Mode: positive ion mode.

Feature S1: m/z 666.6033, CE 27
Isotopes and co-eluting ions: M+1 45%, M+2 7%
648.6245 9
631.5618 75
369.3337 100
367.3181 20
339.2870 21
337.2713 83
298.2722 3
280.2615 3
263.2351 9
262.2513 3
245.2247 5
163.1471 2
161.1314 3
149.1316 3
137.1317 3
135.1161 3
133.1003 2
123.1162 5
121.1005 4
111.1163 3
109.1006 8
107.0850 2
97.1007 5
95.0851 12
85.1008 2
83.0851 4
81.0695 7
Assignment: Level 3: DG 18:2_20:0 | C41H76O5 | [M+NH4]+. tR 787 s.
Peak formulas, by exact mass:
m/z 631.5618 C41H75O4+ loss of H2O + NH3
m/z 369.3337 C23H45O3+
m/z 367.3181 C23H43O3+
m/z 339.2870 C21H39O3+
m/z 337.2713 C21H37O3+
m/z 263.2351 C18H31O+
m/z 245.2247 C18H29+
m/z 123.1162 C9H15+
m/z 109.1006 C8H13+
m/z 97.1007 C7H13+
m/z 95.0851 C7H11+
m/z 83.0851 C6H11+
m/z 81.0695 C6H9+

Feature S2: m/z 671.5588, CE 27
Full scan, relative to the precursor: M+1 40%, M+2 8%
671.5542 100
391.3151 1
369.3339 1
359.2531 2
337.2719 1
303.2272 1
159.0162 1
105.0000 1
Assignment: Ion C41H76NaO5+, likely [M+Na]+ of C41H76O5; structure open. Likely class: Glycerolipids. Confidence 0.97. tR 788 s.
Peak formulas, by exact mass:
m/z 671.5542 precursor
m/z 391.3151 C23H44NaO3+
m/z 369.3339 C23H45O3+
m/z 359.2531 C21H36NaO3+
m/z 337.2719 C21H37O3+
m/z 303.2272 C18H32NaO2+

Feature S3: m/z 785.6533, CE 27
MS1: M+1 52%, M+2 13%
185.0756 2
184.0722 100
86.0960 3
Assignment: Lipid SM 40:2;O2 (C45H89N2O6P, [M+H]+); chains and positions are not fixed. Confidence 0.96. tR 797 s.
Peak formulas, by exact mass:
m/z 184.0722 C5H15NO4P+

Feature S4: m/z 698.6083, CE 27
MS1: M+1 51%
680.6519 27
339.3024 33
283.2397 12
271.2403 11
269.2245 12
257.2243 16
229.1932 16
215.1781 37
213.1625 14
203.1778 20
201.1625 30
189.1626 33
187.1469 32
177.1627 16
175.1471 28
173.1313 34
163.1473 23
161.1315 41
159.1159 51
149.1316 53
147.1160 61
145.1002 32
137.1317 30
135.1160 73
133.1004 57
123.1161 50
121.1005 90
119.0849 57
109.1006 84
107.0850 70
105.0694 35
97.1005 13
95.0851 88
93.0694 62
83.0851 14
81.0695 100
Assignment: Ion C45H80NO4+, likely [M+NH4]+ of C45H76O4; structure open. Confidence 0.89. tR 797 s.
Peak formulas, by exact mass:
m/z 339.3024 C25H39+
m/z 283.2397 C21H31+
m/z 271.2403 C20H31+
m/z 269.2245 C20H29+
m/z 257.2243 C19H29+
m/z 229.1932 C17H25+
m/z 215.1781 C16H23+
m/z 213.1625 C16H21+
m/z 203.1778 C15H23+
m/z 201.1625 C15H21+
m/z 189.1626 C14H21+
m/z 187.1469 C14H19+
m/z 177.1627 C13H21+
m/z 175.1471 C13H19+
m/z 173.1313 C13H17+
m/z 163.1473 C12H19+
m/z 161.1315 C12H17+
m/z 159.1159 C12H15+
m/z 149.1316 C11H17+
m/z 147.1160 C11H15+
m/z 145.1002 C11H13+
m/z 137.1317 C10H17+
m/z 135.1160 C10H15+
m/z 133.1004 C10H13+
m/z 123.1161 C9H15+
m/z 121.1005 C9H13+
m/z 119.0849 C9H11+
m/z 109.1006 C8H13+
m/z 107.0850 C8H11+
m/z 105.0694 C8H9+
m/z 97.1005 C7H13+
m/z 95.0851 C7H11+
m/z 93.0694 C7H9+
m/z 83.0851 C6H11+
m/z 81.0695 C6H9+

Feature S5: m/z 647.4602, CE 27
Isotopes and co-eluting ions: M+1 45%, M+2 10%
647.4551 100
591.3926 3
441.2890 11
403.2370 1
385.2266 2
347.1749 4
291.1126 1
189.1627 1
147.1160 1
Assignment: Ion C42H64O3P+, likely [M+H]+ of C42H63O3P; structure open. Confidence 0.96. tR 802 s.
Possible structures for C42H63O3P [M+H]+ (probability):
Irgafos 168, CC(C)(C)c1ccc(OP(Oc2ccc(C(C)(C)C)cc2C(C)(C)C)Oc2ccc(C(C)(C)C)cc2C(C)(C)C)c(C(C)(C)C)c1, p=0.42
tris(3,5-ditert-butylphenyl) phosphite, CC(C)(C)c1cc(OP(Oc2cc(C(C)(C)C)cc(C(C)(C)C)c2)Oc2cc(C(C)(C)C)cc(C(C)(C)C)c2)cc(C(C)(C)C)c1, p=0.03
other, p=0.55
Peak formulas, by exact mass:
m/z 647.4551 precursor
m/z 591.3926 C38H56O3P+ loss of C4H8
m/z 403.2370 C24H36O3P+
m/z 347.1749 C20H28O3P+
m/z 291.1126 C16H20O3P+
m/z 189.1627 C14H21+
m/z 147.1160 C11H15+

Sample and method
Sample origin: Helicoverpa armigera
Instrument: Thermo Fusion Tribrid Orbitrap
Time: mid response (12-24 h)
Medium: artificial diet
Treatment: artificial diet (control)
Material: whole larvae
Method: positive mode
Sample: sample source: Mid
Data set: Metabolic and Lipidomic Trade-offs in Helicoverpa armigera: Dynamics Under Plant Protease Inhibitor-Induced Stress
